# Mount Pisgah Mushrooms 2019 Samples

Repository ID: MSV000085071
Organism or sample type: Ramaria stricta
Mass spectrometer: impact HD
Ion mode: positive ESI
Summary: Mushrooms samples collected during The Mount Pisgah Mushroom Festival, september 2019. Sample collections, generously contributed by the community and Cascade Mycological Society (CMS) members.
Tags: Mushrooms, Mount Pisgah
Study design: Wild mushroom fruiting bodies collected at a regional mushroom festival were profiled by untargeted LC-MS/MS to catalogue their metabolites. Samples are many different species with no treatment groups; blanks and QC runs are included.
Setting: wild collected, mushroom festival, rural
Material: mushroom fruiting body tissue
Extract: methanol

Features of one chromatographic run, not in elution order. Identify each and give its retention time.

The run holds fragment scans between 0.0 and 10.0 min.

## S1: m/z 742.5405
95.0566;4.5  120.9404;8.5  135.0936;3.3  163.9867;20.2  260.2244;3.2  263.2252;3.0  265.2393;5.7  306.2668;4.0  337.2651;4.0  461.1968;6.5  575.5037;3.4  576.5047;11.1  597.4867;3.9  598.4882;16.1  599.4982;11.3  600.5036;4.3  601.5186;100.0[C39H69O4+ (loss of C2H8NO4P)]  602.5219;49.2  603.5272;11.1  696.4650;8.1  739.5095;14.7  740.5090;4.2
ID: [M+H]+ of PE 36:3, C41H76NO8P (rule-based lipid annotation). RT = 420 s

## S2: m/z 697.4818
95.0574;12.2  109.0720;6.7  119.0588;5.3  121.0763;6.6  123.0902;7.2  154.9872;9.4  161.1105;5.2  163.1262;5.6  173.0002;5.3[C6H6O4P+]  245.2102;7.5[C14H29O3+]  261.2079;10.5  263.2238;24.7  337.2637;16.9  338.2652;5.8  523.4454;8.5  541.4569;10.0  597.4866;100.0[C39H65O4+ (loss of H5O4P)]  598.4903;38.2  599.5023;84.1[C39H67O4+ (loss of H3PO4)]  600.5066;41.6  601.5086;12.5  695.4659;26.1
ID: Likely formula C39H69O8P ([M+H]+, ion C39H70O8P+). Class: Glycerophospholipids. Estimated probability 0.90. RT = 415 s

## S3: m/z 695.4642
80.9166;10.3  95.0563;7.2  109.0753;7.7  120.9401;28.4  121.0745;7.6  123.0901;13.3  239.2223;9.8  433.2249;7.2  575.5010;82.6[C35H68NaO4+ (loss of C2HO4P)]  576.5071;43.6  577.5151;7.3  578.5183;5.5  597.4838;100.0[C37H66NaO4+ (loss of H3PO4)]  598.4882;62.1  599.5002;19.0[C37H68NaO4+ (loss of HO4P)]  601.5221;15.2  639.4941;40.6  640.4958;12.0  692.6125;6.9  693.4667;9.0  693.5133;7.1  695.4549;42.1[precursor]
ID: Likely formula C37H69O8P ([M+Na]+, ion C37H69NaO8P+). Class: Glycerophospholipids. Estimated probability 0.95. RT = 498 s

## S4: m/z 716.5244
95.0566;4.2  109.0738;3.1  120.9401;2.3  123.0911;4.0  137.1081;2.3  239.2211;4.5  263.2223;5.7[C14H31O4+]  306.2679;4.8  313.2630;2.4  337.2636;3.8  575.5024;100.0[C37H67O4+ (loss of C2H8NO4P)]  576.5052;44.8  577.5107;9.4  599.5027;14.3  600.5059;4.9  621.4844;15.1[C34H70O7P+ (loss of C5H5NO)]  622.4905;4.2
ID: phosphatidylethanolamine; PE 34:2; C39H74NO8P; [M+H]+. Sum composition; the individual chains are not resolved. RT = 408 s

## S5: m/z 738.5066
120.9406;41.0  135.0908;7.2  163.9864;80.8  263.2227;10.1[C14H31O4+]  439.2158;7.4  575.5019;38.0  576.5048;17.2  597.4851;91.3[C37H66NaO4+ (loss of C2H8NO4P)]  598.4886;41.9  599.4986;17.5[C37H68NaO4+ (loss of C2H6NO4P)]  601.5173;96.3[C37H70NaO4+ (loss of C2H4NO4P)]  602.5238;22.0  619.4701;100.0  620.4730;38.3  621.4756;9.9  637.4786;9.6  695.4617;31.2[C37H69NaO8P+ (loss of C2H5N)]  696.4660;14.7  717.4469;43.5  718.4512;21.7  719.4539;8.1  738.5065;44.2[precursor]
ID: Lipid PE 34:2 (C39H74NO8P, [M+Na]+); chains and positions are not fixed. Another ion of the same compound would help confirm this. Estimated probability 0.92. RT = 421 s
